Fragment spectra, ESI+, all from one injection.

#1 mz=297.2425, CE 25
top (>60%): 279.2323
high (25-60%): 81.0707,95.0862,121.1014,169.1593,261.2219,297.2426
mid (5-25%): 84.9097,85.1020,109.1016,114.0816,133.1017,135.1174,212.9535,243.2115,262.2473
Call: Ion formula C18H33O3+; adduct and structure open. Retention time: 12.4 min.
Annotated peaks: 297.2426 = C18H33O3+ precursor; 279.2323 = C18H31O2+ (loss of H2O); 261.2219 = C18H29O+ (loss of 2 H2O); 243.2115 = C18H27+ (loss of 3 H2O); 169.1593 = C11H21O+; 135.1174 = C10H15+; 133.1017 = C10H13+; 121.1014 = C9H13+; 109.1016 = C8H13+; 95.0862 = C7H11+; 85.1020 = C6H13+; 81.0707 = C6H9+

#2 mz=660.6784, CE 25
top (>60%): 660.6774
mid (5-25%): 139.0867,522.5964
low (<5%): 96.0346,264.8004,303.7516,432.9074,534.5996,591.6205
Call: Not annotated. Retention time: 12.3 min.

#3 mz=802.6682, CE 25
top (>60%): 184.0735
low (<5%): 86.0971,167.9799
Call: Level 3: PC O-38:1 | C46H92NO7P | [M+H]+. Sum composition; the individual chains are not resolved. Retention time: 12.5 min.
Annotated peaks: 184.0735 = C5H15NO4P+

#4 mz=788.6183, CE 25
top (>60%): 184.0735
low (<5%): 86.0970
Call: PC 36:1, C44H86NO8P, [M+H]+; phosphatidylcholine by its class-specific fragments. Retention time: 12.3 min.
Annotated peaks: 184.0735 = C5H15NO4P+

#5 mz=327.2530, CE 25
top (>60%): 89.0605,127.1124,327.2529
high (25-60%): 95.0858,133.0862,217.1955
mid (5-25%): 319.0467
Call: Ion C19H35O4+, likely [M+H]+ of C19H34O4; structure open. Retention time: 12.4 min.
Annotated peaks: 327.2529 = C19H35O4+ precursor; 217.1955 = C16H25+; 127.1124 = C8H15O+; 95.0858 = C7H11+

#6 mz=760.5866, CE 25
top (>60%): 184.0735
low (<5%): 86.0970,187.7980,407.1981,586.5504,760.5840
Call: [M+H]+ of PC 34:1, C42H82NO8P (rule-based lipid annotation). Retention time: 12.3 min.
Annotated peaks: 760.5840 = C42H83NO8P+ precursor; 184.0735 = C5H15NO4P+; 86.0970 = C5H12N+

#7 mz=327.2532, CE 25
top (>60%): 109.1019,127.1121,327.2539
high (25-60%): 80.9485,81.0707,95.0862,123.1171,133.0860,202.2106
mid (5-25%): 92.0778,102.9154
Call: Ion formula C19H35O4+; adduct and structure open. Retention time: 12.5 min.
Annotated peaks: 327.2539 = C19H35O4+ precursor; 127.1121 = C8H15O+; 123.1171 = C9H15+; 109.1019 = C8H13+; 95.0862 = C7H11+; 81.0707 = C6H9+

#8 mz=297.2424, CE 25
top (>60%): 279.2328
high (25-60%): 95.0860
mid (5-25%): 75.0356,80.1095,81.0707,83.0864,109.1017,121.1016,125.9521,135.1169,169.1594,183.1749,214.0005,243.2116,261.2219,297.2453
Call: Ion formula C18H33O3+; adduct and structure open. Retention time: 12.8 min.
Annotated peaks: 297.2453 = C18H33O3+ precursor; 279.2328 = C18H31O2+ (loss of H2O); 261.2219 = C18H29O+ (loss of 2 H2O); 243.2116 = C18H27+ (loss of 3 H2O); 183.1749 = C12H23O+; 169.1594 = C11H21O+; 135.1169 = C10H15+; 121.1016 = C9H13+; 109.1017 = C8H13+; 95.0860 = C7H11+; 83.0864 = C6H11+; 81.0707 = C6H9+

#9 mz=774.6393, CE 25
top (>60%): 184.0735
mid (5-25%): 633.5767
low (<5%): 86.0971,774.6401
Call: ether phosphatidylcholine; PC O-36:1; C44H88NO7P; [M+H]+. Retention time: 12.2 min.
Annotated peaks: 774.6401 = C44H89NO7P+ precursor; 184.0735 = C5H15NO4P+

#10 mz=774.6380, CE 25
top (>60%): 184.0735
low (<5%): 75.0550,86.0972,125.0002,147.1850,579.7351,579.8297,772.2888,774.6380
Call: Level 3: PC O-36:1 | C44H88NO7P | [M+H]+. Retention time: 12.4 min.
Annotated peaks: 774.6380 = C44H89NO7P+ precursor; 184.0735 = C5H15NO4P+; 86.0972 = C5H12N+

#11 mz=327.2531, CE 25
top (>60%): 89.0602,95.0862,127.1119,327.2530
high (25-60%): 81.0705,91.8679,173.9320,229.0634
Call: Ion formula C19H35O4+; adduct and structure open. Retention time: 12.8 min.
Annotated peaks: 327.2530 = C19H35O4+ precursor; 127.1119 = C8H15O+; 95.0862 = C7H11+; 81.0705 = C6H9+
Ranked candidates: bempedoic acid, CC(C)(CCCCCC(O)CCCCCC(C)(C)C(=O)O)C(=O)O as [M+H-H2O]+ (0.30); 1,2-dihydroxyheptadec-16-yn-4-yl acetate, C#CCCCCCCCCCCCC(CC(O)CO)OC(C)=O as [M+H]+ (0.07); Avocadyne Acetate, C#CCCCCCCCCCCCC(O)CC(O)COC(C)=O as [M+H]+ (0.05); Avocadyne 2-acetate, C#CCCCCCCCCCCCC(O)CC(CO)OC(C)=O as [M+H]+ (0.04); none of these (0.54)

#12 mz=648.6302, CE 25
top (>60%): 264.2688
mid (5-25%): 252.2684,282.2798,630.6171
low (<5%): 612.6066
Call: Fragments are those of a ceramide. Mass fits Cer 18:1;O2/24:1, C42H81NO3, as [M+H]+. Retention time: 12.9 min.
Annotated peaks: 282.2798 = C18H36NO+

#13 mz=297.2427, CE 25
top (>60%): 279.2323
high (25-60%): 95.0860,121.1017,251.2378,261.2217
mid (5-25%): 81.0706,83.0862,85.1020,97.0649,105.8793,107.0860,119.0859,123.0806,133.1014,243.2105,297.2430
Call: Ion formula C18H33O3+; adduct and structure open. Retention time: 12.6 min.
Annotated peaks: 297.2430 = C18H33O3+ precursor; 279.2323 = C18H31O2+ (loss of H2O); 261.2217 = C18H29O+ (loss of 2 H2O); 251.2378 = C17H31O+ (loss of CH2O2); 133.1014 = C10H13+; 123.0806 = C8H11O+; 121.1017 = C9H13+; 119.0859 = C9H11+; 107.0860 = C8H11+; 97.0649 = C6H9O+; 95.0860 = C7H11+; 85.1020 = C6H13+; 83.0862 = C6H11+; 81.0706 = C6H9+

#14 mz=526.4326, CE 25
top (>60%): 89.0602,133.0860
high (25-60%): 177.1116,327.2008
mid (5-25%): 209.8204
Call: Ion C27H60NO8+, likely [M+NH4]+ of C27H56O8; structure open. Retention time: 12.5 min.
Ranked candidates for C27H56O8 [M+NH4]+: CCCCCCCCCCCCCOCCOCCOCCOCCOCCOCCOCCO (0.19); CCCCCCCCCCCC(C)OCCOCCOCCOCCOCCOCCOCCO (in silico) (0.10); none of these (0.71)

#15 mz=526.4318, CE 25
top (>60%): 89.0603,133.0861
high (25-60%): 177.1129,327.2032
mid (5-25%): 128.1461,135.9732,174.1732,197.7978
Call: Ion C27H60NO8+, likely [M+NH4]+ of C27H56O8; structure open. Likely class: Organooxygen compounds. Retention time: 12.4 min.
Annotated peaks: 327.2032 = C14H31O8+
Ranked candidates for C27H56O8 [M+NH4]+: CCCCCCCCCCCCCOCCOCCOCCOCCOCCOCCOCCO (0.19); CCCCCCCCCCCC(C)OCCOCCOCCOCCOCCOCCOCCO (in silico) (0.10); none of these (0.71)

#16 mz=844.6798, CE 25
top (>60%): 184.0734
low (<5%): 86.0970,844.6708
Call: Level 3: PC 40:1 | C48H94NO8P | [M+H]+. Retention time: 12.8 min.
Annotated peaks: 184.0734 = C5H15NO4P+

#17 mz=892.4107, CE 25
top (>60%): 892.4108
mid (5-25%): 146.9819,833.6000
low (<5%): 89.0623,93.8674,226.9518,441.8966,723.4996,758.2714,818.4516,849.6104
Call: No confident match or formula. Retention time: 12.7 min.

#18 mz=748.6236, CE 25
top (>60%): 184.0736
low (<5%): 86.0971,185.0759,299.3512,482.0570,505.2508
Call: Level 3: PC O-34:0 | C42H86NO7P | [M+H]+. Retention time: 12.3 min.
Annotated peaks: 184.0736 = C5H15NO4P+; 86.0971 = C5H12N+

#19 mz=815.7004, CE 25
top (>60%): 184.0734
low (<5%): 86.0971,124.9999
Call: [M+H]+ of SM 42:1;O2, C47H95N2O6P. Retention time: 12.7 min.
Annotated peaks: 184.0734 = C5H15NO4P+; 86.0971 = C5H12N+

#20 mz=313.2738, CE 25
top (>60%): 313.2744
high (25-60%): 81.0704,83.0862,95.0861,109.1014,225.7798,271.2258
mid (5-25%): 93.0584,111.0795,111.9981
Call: Ion formula C19H37O3+; adduct and structure open. Possibly formed in the source. Retention time: 12.7 min.
Annotated peaks: 313.2744 = C19H37O3+ precursor; 109.1014 = C8H13+; 95.0861 = C7H11+; 83.0862 = C6H11+; 81.0704 = C6H9+

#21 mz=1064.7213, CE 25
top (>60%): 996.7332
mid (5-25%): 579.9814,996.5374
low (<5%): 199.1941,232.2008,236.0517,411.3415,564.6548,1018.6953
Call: No confident match or formula. Retention time: 12.6 min.

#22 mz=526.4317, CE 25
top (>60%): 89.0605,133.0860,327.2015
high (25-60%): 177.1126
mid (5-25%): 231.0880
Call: Ion C27H60NO8+, likely [M+NH4]+ of C27H56O8; structure open. Likely class: Organooxygen compounds. Retention time: 12.7 min.
Ranked candidates for C27H56O8 [M+NH4]+: CCCCCCCCCCCCCOCCOCCOCCOCCOCCOCCOCCO (0.19); CCCCCCCCCCCC(C)OCCOCCOCCOCCOCCOCCOCCO (in silico) (0.10); none of these (0.71)

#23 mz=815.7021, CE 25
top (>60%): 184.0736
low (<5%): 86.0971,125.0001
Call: SM 42:1;O2, C47H95N2O6P, [M+H]+; sphingomyelin by its class-specific fragments. Retention time: 12.3 min.
Annotated peaks: 184.0736 = C5H15NO4P+

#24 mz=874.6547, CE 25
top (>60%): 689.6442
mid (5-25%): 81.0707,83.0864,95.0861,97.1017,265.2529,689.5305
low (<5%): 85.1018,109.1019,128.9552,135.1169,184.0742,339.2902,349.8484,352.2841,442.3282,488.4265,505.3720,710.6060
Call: phosphatidylserine; PS 42:1; C48H92NO10P; [M+H]+. Retention time: 12.8 min.
Annotated peaks: 135.1169 = C10H15+; 97.1017 = C7H13+; 95.0861 = C7H11+; 83.0864 = C6H11+; 81.0707 = C6H9+

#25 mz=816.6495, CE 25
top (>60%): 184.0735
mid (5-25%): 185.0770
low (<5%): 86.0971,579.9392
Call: Ion C46H91NO8P+, likely [M+H]+ of C46H90NO8P; structure open. Retention time: 12.3 min.
Annotated peaks: 184.0735 = C5H15NO4P+; 86.0971 = C5H12N+

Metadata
Organism: Homo sapiens
Acquired on: Thermo Q Exactive Orbitrap
This injection: blank injection
Sample metadata: extract: methanol-chloroform lipid extraction; genotype: control shRNA (shNC); method: positive ion mode; material: renal cancer cells; strain: RCC4; medium: DMEM with 10% fetal bovine serum
Dataset: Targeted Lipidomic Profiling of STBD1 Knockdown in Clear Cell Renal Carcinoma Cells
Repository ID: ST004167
